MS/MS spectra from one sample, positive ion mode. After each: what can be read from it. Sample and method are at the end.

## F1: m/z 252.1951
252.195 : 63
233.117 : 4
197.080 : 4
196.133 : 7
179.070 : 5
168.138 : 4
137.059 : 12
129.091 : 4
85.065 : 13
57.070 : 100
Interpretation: Ion formula C15H26NO2+; adduct and structure open. Estimated probability 0.99. Elutes at 5.3 min.
Fragment ions: m/z 57.070 C4H9+ (C11H17NO2 lost); m/z 85.065 C5H9O+ (C10H17NO lost); m/z 129.091 C7H13O2+ (C8H13N lost); m/z 137.059 C8H9O2+ (C7H17N lost); m/z 168.138 C10H18NO+ (C5H8O lost); m/z 196.133 C11H18NO2+ (C4H8 lost); m/z 252.195 precursor

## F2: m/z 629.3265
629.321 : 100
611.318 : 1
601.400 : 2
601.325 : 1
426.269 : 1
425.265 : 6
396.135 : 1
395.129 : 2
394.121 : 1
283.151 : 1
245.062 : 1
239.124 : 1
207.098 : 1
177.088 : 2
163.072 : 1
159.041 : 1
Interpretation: Not annotated. Elutes at 5.3 min.

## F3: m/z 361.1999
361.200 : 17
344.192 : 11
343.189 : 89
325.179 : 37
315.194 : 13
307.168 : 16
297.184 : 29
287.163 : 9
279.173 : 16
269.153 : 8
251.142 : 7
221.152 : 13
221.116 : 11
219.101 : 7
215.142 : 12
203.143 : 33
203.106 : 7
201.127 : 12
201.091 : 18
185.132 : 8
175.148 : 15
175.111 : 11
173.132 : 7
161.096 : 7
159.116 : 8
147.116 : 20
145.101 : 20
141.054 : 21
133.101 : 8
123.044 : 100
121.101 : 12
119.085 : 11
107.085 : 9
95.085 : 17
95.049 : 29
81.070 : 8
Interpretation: Ion formula C21H29O5+; adduct and structure open. Class: Prenol lipids. Estimated probability 1.00. Elutes at 5.3 min.
Fragment ions: m/z 81.070 C6H9+; m/z 95.049 C6H7O+; m/z 95.085 C7H11+; m/z 107.085 C8H11+; m/z 119.085 C9H11+; m/z 121.101 C9H13+; m/z 123.044 C7H7O2+; m/z 133.101 C10H13+; m/z 141.054 C7H9O3+; m/z 145.101 C11H13+; m/z 147.116 C11H15+; m/z 159.116 C12H15+; m/z 161.096 C11H13O+; m/z 173.132 C13H17+ (C8H12O5 lost); m/z 175.111 C12H15O+ (C9H14O4 lost); m/z 175.148 C13H19+ (C8H10O5 lost); m/z 185.132 C14H17+ (C7H12O5 lost); m/z 201.091 C13H13O2+ (C8H16O3 lost); m/z 201.127 C14H17O+ (C7H12O4 lost); m/z 203.106 C13H15O2+ (C8H14O3 lost); m/z 203.143 C14H19O+ (C7H10O4 lost); m/z 215.142 C15H19O+ (C6H10O4 lost); m/z 219.101 C13H15O3+ (C8H14O2 lost); m/z 221.116 C13H17O3+ (C8H12O2 lost); m/z 221.152 C14H21O2+ (C7H8O3 lost); m/z 251.142 C18H19O+ (C3H10O4 lost); m/z 269.153 C18H21O2+ (C3H8O3 lost); m/z 279.173 C20H23O+ (CH6O4 lost); m/z 287.163 C18H23O3+ (C3H6O2 lost); m/z 297.184 C20H25O2+ (CH2O2 + H2O lost); m/z 307.168 C21H23O2+ (3 H2O lost); m/z 315.194 C20H27O3+ (CH2O2 lost); m/z 325.179 C21H25O3+ (2 H2O lost); m/z 343.189 C21H27O4+ (H2O lost); m/z 361.200 precursor

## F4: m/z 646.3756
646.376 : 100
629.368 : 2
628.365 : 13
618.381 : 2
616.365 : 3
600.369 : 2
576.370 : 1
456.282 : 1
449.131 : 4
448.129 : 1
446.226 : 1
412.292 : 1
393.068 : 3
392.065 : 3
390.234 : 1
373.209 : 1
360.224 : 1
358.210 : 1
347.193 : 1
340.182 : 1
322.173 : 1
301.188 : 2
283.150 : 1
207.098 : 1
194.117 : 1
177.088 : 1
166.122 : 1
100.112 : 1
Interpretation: Likely formula C31H53N5O8 ([M+Na]+, ion C31H53N5NaO8+). Class: Peptidomimetics. Estimated probability 0.97. Elutes at 5.3 min.
Fragment ions: m/z 100.112 C6H14N+; m/z 166.122 C10H16NO+; m/z 177.088 C9H14NaO2+; m/z 194.117 C11H16NO2+; m/z 301.188 C16H26N2NaO2+; m/z 322.173 C14H25N3NaO4+; m/z 358.210 C18H29N3NaO3+; m/z 373.209 C19H30N2NaO4+; m/z 446.226 C21H33N3NaO6+; m/z 456.282 C24H39N3NaO4+ (C7H14N2O4 lost); m/z 576.370 C28H51N5NaO6+ (C3H2O2 lost); m/z 616.365 C30H51N5NaO7+ (CH2O lost); m/z 618.381 C30H53N5NaO7+ (CO lost); m/z 628.365 C31H51N5NaO7+ (H2O lost); m/z 646.376 precursor

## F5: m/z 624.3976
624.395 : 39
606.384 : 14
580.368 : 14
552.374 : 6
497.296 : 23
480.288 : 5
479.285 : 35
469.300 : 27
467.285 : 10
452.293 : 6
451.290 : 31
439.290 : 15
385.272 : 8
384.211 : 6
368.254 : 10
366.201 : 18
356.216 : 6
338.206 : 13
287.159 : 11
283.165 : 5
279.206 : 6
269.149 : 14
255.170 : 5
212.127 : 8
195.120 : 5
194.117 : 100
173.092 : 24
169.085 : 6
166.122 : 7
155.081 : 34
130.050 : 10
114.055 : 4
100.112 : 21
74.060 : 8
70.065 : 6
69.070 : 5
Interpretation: Likely formula C31H53N5O8 ([M+H]+, ion C31H54N5O8+). Class: Peptidomimetics. Estimated probability 0.99. Elutes at 5.4 min.
Fragment ions: m/z 69.070 C5H9+; m/z 70.065 C4H8N+; m/z 74.060 C3H8NO+; m/z 100.112 C6H14N+; m/z 114.055 C5H8NO2+; m/z 130.050 C5H8NO3+; m/z 155.081 C7H11N2O2+; m/z 166.122 C10H16NO+; m/z 169.085 C9H13O3+; m/z 173.092 C7H13N2O3+; m/z 194.117 C11H16NO2+; m/z 212.127 C11H18NO3+; m/z 255.170 C13H23N2O3+; m/z 269.149 C13H21N2O4+; m/z 279.206 C16H27N2O2+; m/z 283.165 C14H23N2O4+; m/z 287.159 C13H23N2O5+; m/z 338.206 C17H28N3O4+; m/z 356.216 C17H30N3O5+; m/z 366.201 C18H28N3O5+; m/z 368.254 C19H34N3O4+; m/z 385.272 C25H37O3+; m/z 439.290 C22H39N4O5+ (C9H15NO3 lost); m/z 451.290 C23H39N4O5+ (C8H15NO3 lost); m/z 467.285 C23H39N4O6+ (C8H15NO2 lost); m/z 469.300 C23H41N4O6+ (C8H13NO2 lost); m/z 479.285 C24H39N4O6+ (C7H15NO2 lost); m/z 497.296 C24H41N4O7+ (C7H13NO lost); m/z 552.374 C28H50N5O6+ (C3H4O2 lost); m/z 580.368 C29H50N5O7+ (C2H4O lost); m/z 606.384 C31H52N5O7+ (H2O lost); m/z 624.395 precursor

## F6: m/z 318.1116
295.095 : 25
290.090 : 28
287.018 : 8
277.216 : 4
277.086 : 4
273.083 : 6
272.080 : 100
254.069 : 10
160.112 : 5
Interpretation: Unknown. Elutes at 5.4 min.

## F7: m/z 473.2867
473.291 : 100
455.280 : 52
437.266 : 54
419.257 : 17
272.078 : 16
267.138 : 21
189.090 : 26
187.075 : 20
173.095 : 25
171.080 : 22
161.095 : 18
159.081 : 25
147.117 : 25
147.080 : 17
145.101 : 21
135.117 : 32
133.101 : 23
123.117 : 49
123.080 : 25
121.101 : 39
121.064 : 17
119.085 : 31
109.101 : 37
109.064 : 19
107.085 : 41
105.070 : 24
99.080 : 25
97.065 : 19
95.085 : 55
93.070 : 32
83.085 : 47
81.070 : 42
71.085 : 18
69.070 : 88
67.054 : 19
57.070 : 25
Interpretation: Ion formula C28H41O6+; adduct and structure open. Estimated probability 1.00. Elutes at 5.4 min.
Fragment ions: m/z 57.070 C4H9+; m/z 67.054 C5H7+; m/z 69.070 C5H9+; m/z 71.085 C5H11+; m/z 81.070 C6H9+; m/z 83.085 C6H11+; m/z 93.070 C7H9+; m/z 95.085 C7H11+; m/z 97.065 C6H9O+; m/z 99.080 C6H11O+; m/z 105.070 C8H9+; m/z 107.085 C8H11+; m/z 109.064 C7H9O+; m/z 109.101 C8H13+; m/z 119.085 C9H11+; m/z 121.064 C8H9O+; m/z 121.101 C9H13+; m/z 123.080 C8H11O+; m/z 123.117 C9H15+; m/z 133.101 C10H13+; m/z 135.117 C10H15+; m/z 145.101 C11H13+; m/z 147.080 C10H11O+; m/z 147.117 C11H15+; m/z 159.081 C11H11O+; m/z 161.095 C11H13O+; m/z 171.080 C12H11O+; m/z 173.095 C12H13O+; m/z 187.075 C12H11O2+; m/z 189.090 C12H13O2+; m/z 267.138 C18H19O2+; m/z 419.257 C28H35O3+ (3 H2O lost); m/z 437.266 C28H37O4+ (2 H2O lost); m/z 473.291 precursor

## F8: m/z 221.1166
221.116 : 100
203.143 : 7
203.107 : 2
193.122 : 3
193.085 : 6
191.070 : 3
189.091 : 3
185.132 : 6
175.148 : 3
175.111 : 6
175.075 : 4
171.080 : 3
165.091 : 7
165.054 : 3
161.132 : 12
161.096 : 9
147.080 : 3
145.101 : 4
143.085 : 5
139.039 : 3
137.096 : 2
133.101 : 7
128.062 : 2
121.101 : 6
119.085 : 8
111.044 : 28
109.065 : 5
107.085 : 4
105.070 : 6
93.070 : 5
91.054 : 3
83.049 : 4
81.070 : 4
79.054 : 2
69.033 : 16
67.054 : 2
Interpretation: Ion formula C13H17O3+; adduct and structure open. Estimated probability 1.00. Elutes at 5.4 min.
Fragment ions: m/z 67.054 C5H7+ (C8H10O3 lost); m/z 69.033 C4H5O+ (C9H12O2 lost); m/z 79.054 C6H7+ (C7H10O3 lost); m/z 81.070 C6H9+ (C7H8O3 lost); m/z 83.049 C5H7O+ (C8H10O2 lost); m/z 91.054 C7H7+ (C6H10O3 lost); m/z 93.070 C7H9+ (C6H8O3 lost); m/z 105.070 C8H9+ (C5H8O3 lost); m/z 107.085 C8H11+ (C5H6O3 lost); m/z 109.065 C7H9O+ (C6H8O2 lost); m/z 111.044 C6H7O2+ (C7H10O lost); m/z 119.085 C9H11+ (C4H6O3 lost); m/z 121.101 C9H13+ (C4H4O3 lost); m/z 133.101 C10H13+ (C3H4O3 lost); m/z 137.096 C9H13O+ (C4H4O2 lost); m/z 139.039 C7H7O3+ (C6H10 lost); m/z 143.085 C11H11+ (C2H6O3 lost); m/z 145.101 C11H13+ (C2H4O3 lost); m/z 147.080 C10H11O+ (C3H6O2 lost); m/z 161.096 C11H13O+ (C2H4O2 lost); m/z 165.054 C9H9O3+ (C4H8 lost); m/z 165.091 C10H13O2+ (C3H4O lost); m/z 171.080 C12H11O+ (CH6O2 lost); m/z 175.075 C11H11O2+ (C2H6O lost); m/z 175.111 C12H15O+ (CH2O2 lost); m/z 189.091 C12H13O2+ (CH4O lost); m/z 191.070 C11H11O3+ (C2H6 lost); m/z 193.085 C11H13O3+ (C2H4 lost); m/z 193.122 C12H17O2+ (CO lost); m/z 203.107 C13H15O2+ (H2O lost); m/z 221.116 precursor

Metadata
Organism: Alternaria
Instrument: Q Exactive
Material: fungal culture extract
Extract: ethyl acetate
Time: 3 weeks
Method: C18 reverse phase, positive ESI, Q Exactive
Title: Chemical and Genetic Fungal Diversity
Tags: LCMS, ALTERNARIA
Repository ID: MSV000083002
